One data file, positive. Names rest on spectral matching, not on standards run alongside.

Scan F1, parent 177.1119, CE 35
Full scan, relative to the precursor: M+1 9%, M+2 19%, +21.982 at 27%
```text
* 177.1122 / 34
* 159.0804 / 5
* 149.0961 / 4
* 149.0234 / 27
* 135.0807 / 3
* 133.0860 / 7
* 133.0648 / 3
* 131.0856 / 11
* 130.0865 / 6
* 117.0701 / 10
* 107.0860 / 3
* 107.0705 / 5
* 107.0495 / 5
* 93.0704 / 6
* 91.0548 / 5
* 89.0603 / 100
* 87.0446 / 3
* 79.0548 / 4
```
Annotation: Ion formula C8H17O4+; adduct and structure open. (p = 1.00). RT = 2.1 min

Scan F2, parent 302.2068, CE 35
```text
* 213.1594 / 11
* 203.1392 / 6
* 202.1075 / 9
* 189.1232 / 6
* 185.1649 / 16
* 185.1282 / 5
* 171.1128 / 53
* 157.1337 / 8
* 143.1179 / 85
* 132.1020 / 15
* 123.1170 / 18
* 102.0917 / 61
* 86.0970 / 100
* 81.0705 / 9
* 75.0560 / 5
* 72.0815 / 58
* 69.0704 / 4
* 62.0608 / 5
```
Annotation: C14H28N3O4+; most likely C14H27N3O4 as [M+H]+. No structure assigned. (p = 0.94). RT = 2.1 min

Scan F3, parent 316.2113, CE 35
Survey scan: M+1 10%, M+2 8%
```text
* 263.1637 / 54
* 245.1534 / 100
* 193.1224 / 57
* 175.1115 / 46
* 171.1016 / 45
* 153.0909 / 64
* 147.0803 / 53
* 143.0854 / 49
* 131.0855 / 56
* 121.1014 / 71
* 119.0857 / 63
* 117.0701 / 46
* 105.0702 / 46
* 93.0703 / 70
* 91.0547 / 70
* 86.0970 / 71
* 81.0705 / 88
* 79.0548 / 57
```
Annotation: Ion formula C16H30NO5+; adduct and structure open. (p = 0.92). RT = 2.2 min

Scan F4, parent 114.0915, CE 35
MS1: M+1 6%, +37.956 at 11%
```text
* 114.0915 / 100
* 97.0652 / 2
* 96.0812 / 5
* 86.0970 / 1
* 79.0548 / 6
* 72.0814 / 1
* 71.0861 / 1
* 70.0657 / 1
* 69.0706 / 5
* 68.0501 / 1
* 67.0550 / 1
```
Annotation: [M+H]+, C6H11NO, O=C1CCCCCN1, Caprolactam [level 2]. RT = 2.3 min

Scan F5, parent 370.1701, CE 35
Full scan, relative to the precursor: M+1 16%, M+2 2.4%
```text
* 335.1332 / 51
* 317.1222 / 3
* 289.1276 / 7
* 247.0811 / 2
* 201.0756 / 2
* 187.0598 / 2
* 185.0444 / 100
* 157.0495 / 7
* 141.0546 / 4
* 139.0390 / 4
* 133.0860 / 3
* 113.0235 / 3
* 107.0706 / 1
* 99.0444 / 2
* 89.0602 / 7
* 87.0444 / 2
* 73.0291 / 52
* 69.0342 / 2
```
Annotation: C14H28NO10+; most likely C14H24O10 as [M+NH4]+. No structure assigned. (p = 0.97). RT = 2.3 min

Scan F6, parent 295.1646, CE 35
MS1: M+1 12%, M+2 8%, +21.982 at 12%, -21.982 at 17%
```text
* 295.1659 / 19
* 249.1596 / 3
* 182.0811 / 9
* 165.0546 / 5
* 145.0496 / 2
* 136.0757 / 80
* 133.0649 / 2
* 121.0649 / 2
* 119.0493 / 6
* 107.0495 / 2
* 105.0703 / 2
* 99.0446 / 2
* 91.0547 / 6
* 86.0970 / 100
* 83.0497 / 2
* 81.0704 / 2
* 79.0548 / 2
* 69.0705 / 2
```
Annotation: Level 3: C15H22N2O4 | [M+H]+ | Ile-Tyr or isomer | C(=O)(O)C(Cc1ccc(O)cc1)NC(=O)C(N)C(C)CC. RT = 2.3 min

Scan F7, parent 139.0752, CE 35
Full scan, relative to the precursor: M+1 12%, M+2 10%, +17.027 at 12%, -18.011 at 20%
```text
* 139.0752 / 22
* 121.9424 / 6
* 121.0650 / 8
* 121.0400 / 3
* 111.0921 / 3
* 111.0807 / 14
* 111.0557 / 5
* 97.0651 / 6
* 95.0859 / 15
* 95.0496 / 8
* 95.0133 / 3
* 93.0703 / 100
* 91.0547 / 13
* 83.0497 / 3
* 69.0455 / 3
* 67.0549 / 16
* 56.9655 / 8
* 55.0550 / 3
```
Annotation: Ion formula C8H11O2+; adduct and structure open. (p = 0.99). RT = 2.3 min

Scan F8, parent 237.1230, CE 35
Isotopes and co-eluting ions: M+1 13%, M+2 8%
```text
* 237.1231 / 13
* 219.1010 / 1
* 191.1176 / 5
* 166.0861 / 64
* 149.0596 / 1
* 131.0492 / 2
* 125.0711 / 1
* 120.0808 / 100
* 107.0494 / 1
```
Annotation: C12H17N2O3+; most likely C12H16N2O3 as [M+H]+. No structure assigned. (p = 1.00). RT = 2.4 min.
Structure candidates for C12H16N2O3 [M+H]+, most likely first: Ala-phe, CC(N)C(=O)NC(Cc1ccccc1)C(=O)O: 31%; something else: 69%

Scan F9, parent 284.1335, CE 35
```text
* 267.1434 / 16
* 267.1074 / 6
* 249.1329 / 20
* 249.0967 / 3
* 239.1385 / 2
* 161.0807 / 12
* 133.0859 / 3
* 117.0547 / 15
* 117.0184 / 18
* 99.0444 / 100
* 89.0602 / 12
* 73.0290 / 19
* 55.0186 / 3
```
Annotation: C10H22NO8+; most likely C10H18O8 as [M+NH4]+. No structure assigned. Likely class: Carboxylic acids and derivatives. (p = 0.99). RT = 2.4 min

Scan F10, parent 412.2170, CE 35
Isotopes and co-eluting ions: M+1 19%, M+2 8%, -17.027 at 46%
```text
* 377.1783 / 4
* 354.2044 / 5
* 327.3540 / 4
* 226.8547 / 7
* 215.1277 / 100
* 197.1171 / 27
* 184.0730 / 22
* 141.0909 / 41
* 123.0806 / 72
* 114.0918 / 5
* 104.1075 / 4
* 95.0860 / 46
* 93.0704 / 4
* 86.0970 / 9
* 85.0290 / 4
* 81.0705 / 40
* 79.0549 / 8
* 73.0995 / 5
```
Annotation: Ion formula C17H34NO10+; adduct and structure open. (p = 0.99). RT = 2.5 min

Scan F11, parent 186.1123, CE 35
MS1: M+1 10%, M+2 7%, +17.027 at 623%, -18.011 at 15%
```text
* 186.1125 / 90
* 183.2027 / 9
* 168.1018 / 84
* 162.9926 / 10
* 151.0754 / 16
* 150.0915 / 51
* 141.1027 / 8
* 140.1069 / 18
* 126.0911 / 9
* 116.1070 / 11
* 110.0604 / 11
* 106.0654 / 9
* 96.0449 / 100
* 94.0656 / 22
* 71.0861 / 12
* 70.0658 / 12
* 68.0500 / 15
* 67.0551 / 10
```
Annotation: Ion formula C9H16NO3+; adduct and structure open. (p = 0.98). RT = 2.5 min

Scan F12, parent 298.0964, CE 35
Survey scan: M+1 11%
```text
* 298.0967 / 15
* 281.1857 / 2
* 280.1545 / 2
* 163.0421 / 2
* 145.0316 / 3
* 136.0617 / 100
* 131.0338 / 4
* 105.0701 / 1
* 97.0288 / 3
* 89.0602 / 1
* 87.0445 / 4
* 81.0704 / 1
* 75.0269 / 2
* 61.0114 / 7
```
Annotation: Putatively 5'-methylthioadenosine (C11H15N5O3S, [M+H]+): CSCC1OC(n2cnc3c(N)ncnc32)C(O)C1O. RT = 2.6 min

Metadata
Mass spectrometer: Q Exactive
Preparation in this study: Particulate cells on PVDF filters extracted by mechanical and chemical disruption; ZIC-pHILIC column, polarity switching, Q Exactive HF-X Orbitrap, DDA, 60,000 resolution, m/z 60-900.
Sample: treatment: 13C7,15N-labelled homarine; latitude and longitude as deposited: 48.15 N, 123.01 W; setting: Puget Sound seawater, 8 m depth, summer; dose: 90 nM; time: 96 hours; material: marine particulate matter on filter; method: HILIC positive mode DDA
Title: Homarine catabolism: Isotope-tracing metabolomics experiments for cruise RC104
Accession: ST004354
